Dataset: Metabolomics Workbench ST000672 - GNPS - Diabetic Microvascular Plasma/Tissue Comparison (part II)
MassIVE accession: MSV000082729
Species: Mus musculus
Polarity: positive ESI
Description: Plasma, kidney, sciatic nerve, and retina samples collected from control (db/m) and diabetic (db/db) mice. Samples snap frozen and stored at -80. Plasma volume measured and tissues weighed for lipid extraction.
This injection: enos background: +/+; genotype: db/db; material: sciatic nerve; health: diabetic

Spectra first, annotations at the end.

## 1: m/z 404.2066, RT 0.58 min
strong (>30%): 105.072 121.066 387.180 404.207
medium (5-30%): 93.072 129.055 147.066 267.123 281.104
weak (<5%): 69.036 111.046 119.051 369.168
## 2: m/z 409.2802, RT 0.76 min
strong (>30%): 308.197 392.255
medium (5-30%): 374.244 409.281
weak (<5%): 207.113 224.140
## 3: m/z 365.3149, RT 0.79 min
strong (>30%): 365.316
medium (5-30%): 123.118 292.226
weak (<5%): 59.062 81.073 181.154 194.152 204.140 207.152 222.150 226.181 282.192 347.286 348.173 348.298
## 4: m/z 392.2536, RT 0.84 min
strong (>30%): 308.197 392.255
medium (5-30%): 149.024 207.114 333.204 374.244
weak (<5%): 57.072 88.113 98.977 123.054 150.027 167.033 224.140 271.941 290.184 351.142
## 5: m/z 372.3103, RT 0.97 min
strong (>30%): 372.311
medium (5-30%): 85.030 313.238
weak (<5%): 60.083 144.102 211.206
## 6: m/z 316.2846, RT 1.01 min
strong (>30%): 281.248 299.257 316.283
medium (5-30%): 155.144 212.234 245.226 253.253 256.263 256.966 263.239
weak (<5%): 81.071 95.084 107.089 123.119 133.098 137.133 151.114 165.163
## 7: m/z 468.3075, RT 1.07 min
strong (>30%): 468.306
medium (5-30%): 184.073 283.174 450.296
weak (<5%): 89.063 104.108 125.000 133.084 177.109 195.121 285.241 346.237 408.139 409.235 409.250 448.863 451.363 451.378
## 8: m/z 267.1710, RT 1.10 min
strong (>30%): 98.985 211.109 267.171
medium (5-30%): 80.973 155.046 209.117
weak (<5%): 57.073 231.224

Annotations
1 (404.2066): C22H30NO6+; most likely C22H26O6 as [M+NH4]+. No structure assigned. Estimated probability 0.99.
Ranked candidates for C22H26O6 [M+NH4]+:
Cc1ccc(C2OC3COC(c4ccc(C)cc4)OC3C(C(O)CO)O2)cc1 (47%)
Cc1cccc(C2OC3COC(c4cccc(C)c4)OC3C(C(O)CO)O2)c1 (6%)
Cc1ccccc1C1OC2COC(c3ccccc3C)OC2C(C(O)CO)O1 (5%)
Cc1ccc(C2OCC(C3OC(c4ccc(C)cc4)OC3C(O)CO)O2)cc1 (4%)
something else (38%)
Assigned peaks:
404.207 C22H30NO6+ (precursor)
387.180 C22H27O6+ (loss of NH3)
369.168 C22H25O5+ (loss of H2O + NH3)
281.104 C14H17O6+
267.123 C14H19O5+
147.066 C6H11O4+
129.055 C6H9O3+
121.066 C8H9O+
2 (409.2802): Ion formula probably C21H37N4O4+.
Assigned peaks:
409.281 C21H37N4O4+ (precursor)
392.255 C21H34N3O4+ (loss of NH3)
374.244 C21H32N3O3+ (loss of H2O + NH3)
308.197 C16H26N3O3+
207.113 C11H15N2O2+
3 (365.3149): C22H41N2O2+; most likely C22H40N2O2 as [M+H]+. No structure assigned.
Ranked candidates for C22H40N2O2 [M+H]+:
CCC(C)(CC)C1C(=O)N(C2CC(C)(C)NC(C)(C)C2)C(=O)C1C(C)C (6%)
CCCCCCCCCC1CC(=O)N(C2CC(C)(C)NC(C)(C)C2)C1=O (in silico) (4%)
something else (90%)
Assigned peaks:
365.316 C22H41N2O2+ (precursor)
292.226 C18H30NO2+ (loss of C4H11N)
226.181 C13H24NO2+
222.150 C13H20NO2+
123.118 C9H15+
4 (392.2536): Ion formula C21H34N3O4+; adduct and structure open. Estimated probability 0.96.
Assigned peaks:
392.255 C21H34N3O4+ (precursor)
374.244 C21H32N3O3+ (loss of H2O)
308.197 C16H26N3O3+ (loss of C5H8O)
224.140 C11H18N3O2+
207.114 C11H15N2O2+
149.024 C8H5O3+
88.113 C5H14N+
5 (372.3103): C21H42NO4, seen as [M]+: CAR 14:0. Belongs to acylcarnitine.
Assigned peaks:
372.311 C21H42NO4+ (precursor)
313.238 C18H33O4+ (loss of C3H9N)
211.206 C14H27O+
144.102 C7H14NO2+
6 (316.2846): Ion formula C18H38NO3+; adduct and structure open. Class: Fatty Acyls.
Assigned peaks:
316.283 C18H38NO3+ (precursor)
299.257 C18H35O3+ (loss of NH3)
281.248 C18H33O2+ (loss of H2O + NH3)
263.239 C18H31O+ (loss of 2 H2O + NH3)
256.263 C16H34NO+ (loss of C2H4O2)
253.253 C17H33O+ (loss of CH5NO2)
245.226 C18H29+ (loss of H9NO3)
155.144 C10H19O+
137.133 C10H17+
81.071 C6H9+
7 (468.3075): [M+H]+ of C22H46NO7P. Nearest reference: LPC 14:0; the fit is partial. (lysophosphatidylcholine).
Assigned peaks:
468.306 C22H47NO7P+ (precursor)
450.296 C22H45NO6P+ (loss of H2O)
285.241 C17H33O3+
184.073 C5H15NO4P+
125.000 C2H6O4P+
104.108 C5H14NO+
8 (267.1710): [M+H]+ of C12H27O4P: Tributyl phosphate, CCCCOP(=O)(OCCCC)OCCCC. Class: Organic phosphoric acids and derivatives. Estimated probability 0.92.
Ranked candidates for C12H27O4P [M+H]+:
Tributyl phosphate, CCCCOP(=O)(OCCCC)OCCCC (92%)
something else (8%)
Assigned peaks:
267.171 C12H28O4P+ (precursor)
211.109 C8H20O4P+ (loss of C4H8)
155.046 C4H12O4P+
98.985 H4O4P+
80.973 H2O3P+
